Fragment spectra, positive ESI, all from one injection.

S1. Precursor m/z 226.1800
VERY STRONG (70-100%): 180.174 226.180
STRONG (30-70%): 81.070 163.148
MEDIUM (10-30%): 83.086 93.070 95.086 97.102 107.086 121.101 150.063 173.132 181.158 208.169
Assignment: Composition C13H24NO2+; not identified further. RT 7.3 min.
Annotated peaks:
- 81.070 C6H9+ (C7H15NO2 lost)
- 83.086 C6H11+ (C7H13NO2 lost)
- 93.070 C7H9+ (C6H15NO2 lost)
- 95.086 C7H11+ (C6H13NO2 lost)
- 97.102 C7H13+ (C6H11NO2 lost)
- 107.086 C8H11+ (C5H13NO2 lost)
- 121.101 C9H13+ (C4H11NO2 lost)
- 163.148 C12H19+ (CH5NO2 lost)
- 173.132 C13H17+ (2 H2O + NH3 lost)
- 180.174 C12H22N+ (CH2O2 lost)
- 181.158 C12H21O+ (CH3NO lost)
- 208.169 C13H22NO+ (H2O lost)
- 226.180 C13H24NO2+ (precursor)
Ranked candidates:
- 0.09 13-amino-13-oxotridecanoic acid, NC(=O)CCCCCCCCCCCC(=O)O as [M+H-H2O]+ (in silico)
- 0.03 azacyclotetradecane-2,14-dione, O=C1CCCCCCCCCCCC(=O)N1 as [M+H]+
- 0.03 12-(methylamino)-12-oxododecanoic acid, CNC(=O)CCCCCCCCCCC(=O)O as [M+H-H2O]+
- 0.85 something else

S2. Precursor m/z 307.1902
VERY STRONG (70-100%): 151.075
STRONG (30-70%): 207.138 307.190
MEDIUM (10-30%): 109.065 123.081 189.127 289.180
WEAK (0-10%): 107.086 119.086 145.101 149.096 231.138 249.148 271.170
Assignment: Composition C18H27O4+; not identified further. RT 7.0 min.
Annotated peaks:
- 107.086 C8H11+
- 109.065 C7H9O+ (C11H18O3 lost)
- 119.086 C9H11+ (C9H16O4 lost)
- 123.081 C8H11O+ (C10H16O3 lost)
- 145.101 C11H13+ (C7H14O4 lost)
- 149.096 C10H13O+ (C8H14O3 lost)
- 151.075 C9H11O2+ (C9H16O2 lost)
- 189.127 C13H17O+ (C5H10O3 lost)
- 207.138 C13H19O2+ (C5H8O2 lost)
- 231.138 C15H19O2+ (C3H8O2 lost)
- 249.148 C15H21O3+ (C3H6O lost)
- 271.170 C18H23O2+ (2 H2O lost)
- 289.180 C18H25O3+ (H2O lost)
- 307.190 C18H27O4+ (precursor)

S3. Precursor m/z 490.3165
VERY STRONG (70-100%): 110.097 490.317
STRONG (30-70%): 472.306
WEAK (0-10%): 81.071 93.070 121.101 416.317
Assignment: Composition C28H44NO6+; not identified further. RT 7.1 min.
Annotated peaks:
- 81.071 C6H9+
- 93.070 C7H9+
- 110.097 C7H12N+
- 121.101 C9H13+
- 416.317 C26H42NO3+ (C2H2O3 lost)
- 472.306 C28H42NO5+ (H2O lost)
- 490.317 C28H44NO6+ (precursor)

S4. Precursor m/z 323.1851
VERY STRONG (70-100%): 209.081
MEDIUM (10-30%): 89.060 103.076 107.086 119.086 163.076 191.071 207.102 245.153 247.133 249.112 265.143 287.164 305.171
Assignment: No annotation. RT 6.9 min.

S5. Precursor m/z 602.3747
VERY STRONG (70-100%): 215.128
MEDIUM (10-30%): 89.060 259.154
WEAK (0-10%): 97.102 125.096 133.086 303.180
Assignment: Likely formula C27H52O13 ([M+NH4]+, ion C27H56NO13+). RT 6.7 min.
Annotated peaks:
- 89.060 C4H9O2+
- 97.102 C7H13+
- 125.096 C8H13O+
- 133.086 C6H13O3+
- 215.128 C11H19O4+
- 259.154 C13H23O5+
Ranked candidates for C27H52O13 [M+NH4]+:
- 0.15 O=C(O)CCCCCCCC(=O)OCCOCCOCCOCCOCCOCCOCCOCCOCCO (in silico)
- 0.07 O=C(CCCCCCCC(=O)OCCOCCOCCOCCOCCO)OCCOCCOCCOCCO (in silico)
- 0.78 something else

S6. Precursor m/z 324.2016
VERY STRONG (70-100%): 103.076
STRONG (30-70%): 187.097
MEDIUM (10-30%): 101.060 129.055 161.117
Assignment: Likely formula C14H26O7 ([M+NH4]+, ion C14H30NO7+). RT 6.7 min.
Annotated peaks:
- 101.060 C5H9O2+
- 103.076 C5H11O2+
- 129.055 C6H9O3+ (C8H21NO4 lost)
- 161.117 C8H17O3+ (C6H13NO4 lost)

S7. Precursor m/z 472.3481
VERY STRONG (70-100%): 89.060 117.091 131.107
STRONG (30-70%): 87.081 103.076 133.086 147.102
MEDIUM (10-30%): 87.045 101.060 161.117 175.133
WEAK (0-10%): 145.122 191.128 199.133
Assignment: Likely formula C22H46O9 ([M+NH4]+, ion C22H50NO9+). Class: Organooxygen compounds. RT 6.9 min.
Annotated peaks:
- 87.045 C4H7O2+
- 87.081 C5H11O+
- 89.060 C4H9O2+
- 101.060 C5H9O2+
- 103.076 C5H11O2+
- 117.091 C6H13O2+
- 131.107 C7H15O2+
- 133.086 C6H13O3+
- 145.122 C8H17O2+
- 147.102 C7H15O3+
- 161.117 C8H17O3+
- 175.133 C9H19O3+
- 191.128 C9H19O4+
- 199.133 C11H19O3+

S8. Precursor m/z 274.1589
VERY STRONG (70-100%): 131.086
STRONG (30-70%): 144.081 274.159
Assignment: Likely formula C20H19N ([M+H]+, ion C20H20N+). RT 6.9 min.
Annotated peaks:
- 131.086 C10H11+ (C10H9N lost)
- 144.081 C10H10N+ (C10H10 lost)
- 274.159 C20H20N+ (precursor)

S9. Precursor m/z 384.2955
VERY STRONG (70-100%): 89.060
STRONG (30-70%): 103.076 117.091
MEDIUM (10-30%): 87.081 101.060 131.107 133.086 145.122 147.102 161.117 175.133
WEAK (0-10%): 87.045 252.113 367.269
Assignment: Likely formula C18H38O7 ([M+NH4]+, ion C18H42NO7+). RT 7.1 min.
Annotated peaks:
- 87.045 C4H7O2+
- 87.081 C5H11O+
- 89.060 C4H9O2+
- 101.060 C5H9O2+
- 103.076 C5H11O2+
- 117.091 C6H13O2+
- 131.107 C7H15O2+
- 133.086 C6H13O3+
- 145.122 C8H17O2+
- 147.102 C7H15O3+
- 161.117 C8H17O3+
- 175.133 C9H19O3+
Ranked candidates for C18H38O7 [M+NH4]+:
- 0.11 CCCOCCOCCOCCOCCOCCOCCOCCC
- 0.89 something else

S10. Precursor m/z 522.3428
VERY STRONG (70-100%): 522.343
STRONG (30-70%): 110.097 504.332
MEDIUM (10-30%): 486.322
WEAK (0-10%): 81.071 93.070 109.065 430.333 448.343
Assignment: Composition C29H48NO7+; not identified further. RT 6.7 min.
Annotated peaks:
- 81.071 C6H9+
- 93.070 C7H9+
- 109.065 C7H9O+
- 110.097 C7H12N+
- 430.333 C27H44NO3+ (C2H4O4 lost)
- 448.343 C27H46NO4+ (C2H2O3 lost)
- 486.322 C29H44NO5+ (2 H2O lost)
- 504.332 C29H46NO6+ (H2O lost)
- 522.343 C29H48NO7+ (precursor)

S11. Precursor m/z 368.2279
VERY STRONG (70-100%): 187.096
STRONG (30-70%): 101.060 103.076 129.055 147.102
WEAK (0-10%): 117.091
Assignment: Likely formula C16H30O8 ([M+NH4]+, ion C16H34NO8+). RT 6.7 min.
Annotated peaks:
- 101.060 C5H9O2+
- 103.076 C5H11O2+
- 117.091 C6H13O2+
- 129.055 C6H9O3+
- 147.102 C7H15O3+
- 187.096 C9H15O4+ (C7H19NO4 lost)

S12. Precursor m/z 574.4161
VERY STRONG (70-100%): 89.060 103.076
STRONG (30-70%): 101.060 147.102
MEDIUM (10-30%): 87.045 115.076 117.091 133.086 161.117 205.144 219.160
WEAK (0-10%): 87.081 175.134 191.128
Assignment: Likely formula C27H56O11 ([M+NH4]+, ion C27H60NO11+). RT 7.1 min.
Annotated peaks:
- 87.045 C4H7O2+
- 87.081 C5H11O+
- 89.060 C4H9O2+
- 101.060 C5H9O2+
- 103.076 C5H11O2+
- 115.076 C6H11O2+
- 117.091 C6H13O2+
- 133.086 C6H13O3+
- 147.102 C7H15O3+
- 161.117 C8H17O3+
- 175.134 C9H19O3+
- 191.128 C9H19O4+
- 205.144 C10H21O4+
- 219.160 C11H23O4+

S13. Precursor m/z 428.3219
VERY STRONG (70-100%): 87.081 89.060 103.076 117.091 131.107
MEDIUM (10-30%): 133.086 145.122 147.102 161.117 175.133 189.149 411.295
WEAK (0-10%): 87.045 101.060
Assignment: Likely formula C20H42O8 ([M+NH4]+, ion C20H46NO8+). RT 6.8 min.
Annotated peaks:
- 87.045 C4H7O2+
- 87.081 C5H11O+
- 89.060 C4H9O2+
- 101.060 C5H9O2+
- 103.076 C5H11O2+
- 117.091 C6H13O2+
- 131.107 C7H15O2+
- 133.086 C6H13O3+
- 145.122 C8H17O2+
- 147.102 C7H15O3+
- 161.117 C8H17O3+
- 175.133 C9H19O3+
- 189.149 C10H21O3+
- 411.295 C20H43O8+ (NH3 lost)

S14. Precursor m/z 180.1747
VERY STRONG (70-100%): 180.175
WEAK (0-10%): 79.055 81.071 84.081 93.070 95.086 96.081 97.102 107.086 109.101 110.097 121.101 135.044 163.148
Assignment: Composition C12H22N+; not identified further. May be an in-source fragment. RT 7.2 min.
Annotated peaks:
- 79.055 C6H7+ (C6H15N lost)
- 81.071 C6H9+ (C6H13N lost)
- 84.081 C5H10N+ (C7H12 lost)
- 93.070 C7H9+ (C5H13N lost)
- 95.086 C7H11+ (C5H11N lost)
- 96.081 C6H10N+ (C6H12 lost)
- 97.102 C7H13+ (C5H9N lost)
- 107.086 C8H11+ (C4H11N lost)
- 109.101 C8H13+ (C4H9N lost)
- 110.097 C7H12N+ (C5H10 lost)
- 121.101 C9H13+ (C3H9N lost)
- 180.175 C12H22N+ (precursor)

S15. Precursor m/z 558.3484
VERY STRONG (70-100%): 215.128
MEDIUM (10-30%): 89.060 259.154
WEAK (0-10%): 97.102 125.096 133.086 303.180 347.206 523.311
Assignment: Likely formula C25H48O12 ([M+NH4]+, ion C25H52NO12+). RT 6.6 min.
Annotated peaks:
- 89.060 C4H9O2+
- 97.102 C7H13+
- 125.096 C8H13O+
- 133.086 C6H13O3+
- 215.128 C11H19O4+
- 259.154 C13H23O5+
- 523.311 C25H47O11+ (H2O + NH3 lost)
Ranked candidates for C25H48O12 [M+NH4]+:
- 0.13 O=C(O)CCCCCCCC(=O)OCCOCCOCCOCCOCCOCCOCCOCCO (in silico)
- 0.09 O=C(CCCCCCCC(=O)OCCOCCOCCOCCO)OCCOCCOCCOCCO (in silico)
- 0.78 something else

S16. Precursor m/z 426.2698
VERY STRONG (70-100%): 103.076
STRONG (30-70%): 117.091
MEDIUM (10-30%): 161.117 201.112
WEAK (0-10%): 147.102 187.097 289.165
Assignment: Likely formula C19H36O9 ([M+NH4]+, ion C19H40NO9+). RT 7.2 min.
Annotated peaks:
- 103.076 C5H11O2+
- 117.091 C6H13O2+
- 147.102 C7H15O3+
- 161.117 C8H17O3+
- 187.097 C9H15O4+
- 201.112 C10H17O4+

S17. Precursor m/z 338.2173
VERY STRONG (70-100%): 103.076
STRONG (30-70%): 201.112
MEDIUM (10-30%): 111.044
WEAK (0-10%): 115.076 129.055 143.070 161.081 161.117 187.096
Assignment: Likely formula C15H28O7 ([M+NH4]+, ion C15H32NO7+). RT 7.0 min.
Annotated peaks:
- 103.076 C5H11O2+
- 111.044 C6H7O2+
- 115.076 C6H11O2+
- 129.055 C6H9O3+
- 143.070 C7H11O3+ (C8H21NO4 lost)
- 161.081 C7H13O4+ (C8H19NO3 lost)
- 161.117 C8H17O3+ (C7H15NO4 lost)

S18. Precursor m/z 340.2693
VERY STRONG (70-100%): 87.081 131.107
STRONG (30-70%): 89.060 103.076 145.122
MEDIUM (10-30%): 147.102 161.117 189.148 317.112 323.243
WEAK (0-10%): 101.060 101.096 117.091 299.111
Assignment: Likely formula C16H34O6 ([M+NH4]+, ion C16H38NO6+). RT 6.7 min.
Annotated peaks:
- 87.081 C5H11O+
- 89.060 C4H9O2+
- 101.060 C5H9O2+
- 101.096 C6H13O+
- 103.076 C5H11O2+
- 117.091 C6H13O2+
- 131.107 C7H15O2+
- 145.122 C8H17O2+ (C8H21NO4 lost)
- 147.102 C7H15O3+ (C9H23NO3 lost)
- 161.117 C8H17O3+ (C8H21NO3 lost)

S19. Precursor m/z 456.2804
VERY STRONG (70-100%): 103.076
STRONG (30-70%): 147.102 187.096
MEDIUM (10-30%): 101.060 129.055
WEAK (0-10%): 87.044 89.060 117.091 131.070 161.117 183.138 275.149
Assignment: Likely formula C20H38O10 ([M+NH4]+, ion C20H42NO10+). RT 6.8 min.
Annotated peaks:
- 87.044 C4H7O2+
- 89.060 C4H9O2+
- 101.060 C5H9O2+
- 103.076 C5H11O2+
- 117.091 C6H13O2+
- 129.055 C6H9O3+
- 131.070 C6H11O3+
- 147.102 C7H15O3+
- 161.117 C8H17O3+
- 183.138 C11H19O2+
- 187.096 C9H15O4+

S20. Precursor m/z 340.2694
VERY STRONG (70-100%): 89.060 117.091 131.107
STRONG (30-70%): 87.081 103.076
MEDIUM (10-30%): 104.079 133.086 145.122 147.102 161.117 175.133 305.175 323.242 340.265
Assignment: Likely formula C16H34O6 ([M+NH4]+, ion C16H38NO6+). RT 7.1 min.
Annotated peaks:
- 87.081 C5H11O+
- 89.060 C4H9O2+
- 103.076 C5H11O2+
- 117.091 C6H13O2+
- 131.107 C7H15O2+
- 133.086 C6H13O3+
- 145.122 C8H17O2+ (C8H21NO4 lost)
- 147.102 C7H15O3+ (C9H23NO3 lost)
- 161.117 C8H17O3+ (C8H21NO3 lost)
- 175.133 C9H19O3+ (C7H19NO3 lost)

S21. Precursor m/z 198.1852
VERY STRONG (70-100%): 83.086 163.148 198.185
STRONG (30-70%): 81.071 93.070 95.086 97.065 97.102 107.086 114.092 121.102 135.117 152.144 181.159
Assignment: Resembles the [M+H-H2O]+ spectrum of 3-hydroxylauric acid (CCCCCCCCCC(O)CC(=O)O, m/z 199.1693); the precursor differs by +HN -O. That gives C12H24NO+. Likely change: O replaced by NH (such as acid to amide). The scaffold is a hypothesis. RT 7.3 min.
Annotated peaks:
- 81.071 C6H9+ (C6H15NO lost)
- 83.086 C6H11+ (C6H13NO lost)
- 93.070 C7H9+ (C5H15NO lost)
- 95.086 C7H11+ (C5H13NO lost)
- 97.065 C6H9O+ (C6H15N lost)
- 97.102 C7H13+ (C5H11NO lost)
- 107.086 C8H11+ (C4H13NO lost)
- 114.092 C6H12NO+ (C6H12 lost)
- 121.102 C9H13+ (C3H11NO lost)
- 135.117 C10H15+ (C2H9NO lost)
- 163.148 C12H19+ (H2O + NH3 lost)
- 181.159 C12H21O+ (NH3 lost)
- 198.185 C12H24NO+ (precursor)

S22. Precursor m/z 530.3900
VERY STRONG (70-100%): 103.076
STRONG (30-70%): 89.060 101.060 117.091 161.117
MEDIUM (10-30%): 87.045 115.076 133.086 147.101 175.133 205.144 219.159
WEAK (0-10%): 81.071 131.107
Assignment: Likely formula C25H52O10 ([M+NH4]+, ion C25H56NO10+). RT 7.0 min.
Annotated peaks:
- 81.071 C6H9+
- 87.045 C4H7O2+
- 89.060 C4H9O2+
- 101.060 C5H9O2+
- 103.076 C5H11O2+
- 115.076 C6H11O2+
- 117.091 C6H13O2+
- 131.107 C7H15O2+
- 133.086 C6H13O3+
- 147.101 C7H15O3+
- 161.117 C8H17O3+
- 175.133 C9H19O3+
- 205.144 C10H21O4+
- 219.159 C11H23O4+

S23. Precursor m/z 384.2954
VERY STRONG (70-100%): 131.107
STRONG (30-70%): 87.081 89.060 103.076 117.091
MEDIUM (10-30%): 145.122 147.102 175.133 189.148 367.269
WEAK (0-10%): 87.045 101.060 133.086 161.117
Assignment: Likely formula C18H38O7 ([M+NH4]+, ion C18H42NO7+). RT 6.7 min.
Annotated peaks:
- 87.045 C4H7O2+
- 87.081 C5H11O+
- 89.060 C4H9O2+
- 101.060 C5H9O2+
- 103.076 C5H11O2+
- 117.091 C6H13O2+
- 131.107 C7H15O2+
- 133.086 C6H13O3+
- 145.122 C8H17O2+
- 147.102 C7H15O3+
- 161.117 C8H17O3+
- 175.133 C9H19O3+
- 189.148 C10H21O3+ (C8H21NO4 lost)
Ranked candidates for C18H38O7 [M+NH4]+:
- 0.11 CCCOCCOCCOCCOCCOCCOCCOCCC
- 0.89 something else

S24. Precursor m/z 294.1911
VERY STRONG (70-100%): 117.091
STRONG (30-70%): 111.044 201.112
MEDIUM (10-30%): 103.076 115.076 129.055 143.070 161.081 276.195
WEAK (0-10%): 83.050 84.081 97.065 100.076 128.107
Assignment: Composition C13H28NO6+; not identified further. RT 7.0 min.
Annotated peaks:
- 83.050 C5H7O+
- 84.081 C5H10N+
- 97.065 C6H9O+ (C7H19NO5 lost)
- 100.076 C5H10NO+ (C8H18O5 lost)
- 103.076 C5H11O2+ (C8H17NO4 lost)
- 111.044 C6H7O2+ (C7H21NO4 lost)
- 115.076 C6H11O2+ (C7H17NO4 lost)
- 117.091 C6H13O2+ (C7H15NO4 lost)
- 128.107 C7H14NO+ (C6H14O5 lost)
- 129.055 C6H9O3+ (C7H19NO3 lost)
- 143.070 C7H11O3+ (C6H17NO3 lost)
- 161.081 C7H13O4+ (C6H15NO2 lost)
- 201.112 C10H17O4+ (C3H11NO2 lost)

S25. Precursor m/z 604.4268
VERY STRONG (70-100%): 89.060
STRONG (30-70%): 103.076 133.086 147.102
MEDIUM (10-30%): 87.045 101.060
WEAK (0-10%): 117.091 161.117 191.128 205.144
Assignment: Likely formula C28H58O12 ([M+NH4]+, ion C28H62NO12+). RT 6.7 min.
Annotated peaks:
- 87.045 C4H7O2+
- 89.060 C4H9O2+
- 101.060 C5H9O2+
- 103.076 C5H11O2+
- 117.091 C6H13O2+
- 133.086 C6H13O3+
- 147.102 C7H15O3+
- 161.117 C8H17O3+
- 191.128 C9H19O4+
- 205.144 C10H21O4+

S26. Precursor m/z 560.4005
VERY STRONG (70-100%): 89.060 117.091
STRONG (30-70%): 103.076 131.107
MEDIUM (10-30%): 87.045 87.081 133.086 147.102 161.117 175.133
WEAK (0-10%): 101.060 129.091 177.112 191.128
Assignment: Likely formula C26H54O11 ([M+NH4]+, ion C26H58NO11+). RT 7.0 min.
Annotated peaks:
- 87.045 C4H7O2+
- 87.081 C5H11O+
- 89.060 C4H9O2+
- 101.060 C5H9O2+
- 103.076 C5H11O2+
- 117.091 C6H13O2+
- 129.091 C7H13O2+
- 131.107 C7H15O2+
- 133.086 C6H13O3+
- 147.102 C7H15O3+
- 161.117 C8H17O3+
- 175.133 C9H19O3+
- 177.112 C8H17O4+
- 191.128 C9H19O4+

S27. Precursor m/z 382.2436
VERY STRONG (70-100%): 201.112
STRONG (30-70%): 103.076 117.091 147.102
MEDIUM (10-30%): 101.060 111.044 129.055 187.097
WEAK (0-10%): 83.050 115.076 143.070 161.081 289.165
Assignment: Likely formula C17H32O8 ([M+NH4]+, ion C17H36NO8+). RT 7.2 min.
Annotated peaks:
- 83.050 C5H7O+
- 101.060 C5H9O2+
- 103.076 C5H11O2+
- 111.044 C6H7O2+
- 115.076 C6H11O2+
- 117.091 C6H13O2+
- 129.055 C6H9O3+
- 143.070 C7H11O3+
- 147.102 C7H15O3+
- 161.081 C7H13O4+
- 187.097 C9H15O4+ (C8H21NO4 lost)
- 201.112 C10H17O4+ (C7H19NO4 lost)
- 289.165 C14H25O6+ (C3H11NO2 lost)

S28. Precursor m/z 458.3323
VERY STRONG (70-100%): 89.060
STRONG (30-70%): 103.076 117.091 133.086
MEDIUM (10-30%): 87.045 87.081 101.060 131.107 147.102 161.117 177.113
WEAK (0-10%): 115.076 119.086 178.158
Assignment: Likely formula C21H44O9 ([M+NH4]+, ion C21H48NO9+). RT 6.7 min.
Annotated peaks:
- 87.045 C4H7O2+
- 87.081 C5H11O+
- 89.060 C4H9O2+
- 101.060 C5H9O2+
- 103.076 C5H11O2+
- 115.076 C6H11O2+
- 117.091 C6H13O2+
- 119.086 C9H11+
- 131.107 C7H15O2+
- 133.086 C6H13O3+
- 147.102 C7H15O3+
- 161.117 C8H17O3+
- 177.113 C8H17O4+
Ranked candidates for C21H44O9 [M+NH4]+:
- 0.25 CCCOCCOCCOCCOCCOCCOCCOCCOCCOCC
- 0.08 CCOCCOCCOCCOCCOCCOCCOCCOCCOC(C)C
- 0.03 CCCCOCCOCCOCCOCCOCCOCCOCCOCCOC
- 0.64 something else

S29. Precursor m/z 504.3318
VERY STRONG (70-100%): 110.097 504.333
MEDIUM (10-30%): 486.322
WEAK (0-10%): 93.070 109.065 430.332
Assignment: Composition C29H46NO6+; not identified further. RT 7.2 min.
Annotated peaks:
- 93.070 C7H9+
- 109.065 C7H9O+
- 110.097 C7H12N+
- 430.332 C27H44NO3+ (C2H2O3 lost)
- 486.322 C29H44NO5+ (H2O lost)
- 504.333 C29H46NO6+ (precursor)

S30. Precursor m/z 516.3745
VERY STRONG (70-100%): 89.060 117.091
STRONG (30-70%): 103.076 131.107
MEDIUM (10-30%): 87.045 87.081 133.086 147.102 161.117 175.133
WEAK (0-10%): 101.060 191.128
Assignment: Likely formula C24H50O10 ([M+NH4]+, ion C24H54NO10+). RT 6.9 min.
Annotated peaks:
- 87.045 C4H7O2+
- 87.081 C5H11O+
- 89.060 C4H9O2+
- 101.060 C5H9O2+
- 103.076 C5H11O2+
- 117.091 C6H13O2+
- 131.107 C7H15O2+
- 133.086 C6H13O3+
- 147.102 C7H15O3+
- 161.117 C8H17O3+
- 175.133 C9H19O3+
- 191.128 C9H19O4+
Ranked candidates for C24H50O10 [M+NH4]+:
- 0.09 CC(C)OCCOCCOCCOCCOCCOCCOCCOCCOCCOC(C)C
- 0.03 CCCOCCOCCOCCOCCOCCOCCOCCOCCOCCOCCC
- 0.88 something else

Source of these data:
Source given for the study: environmental samples
Instrument: Q Exactive
Preparation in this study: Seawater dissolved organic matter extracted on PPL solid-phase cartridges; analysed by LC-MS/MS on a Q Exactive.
Setting: coastal survey (MBHUI)
Material: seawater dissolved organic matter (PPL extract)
Extract: PPL solid phase extraction
Title: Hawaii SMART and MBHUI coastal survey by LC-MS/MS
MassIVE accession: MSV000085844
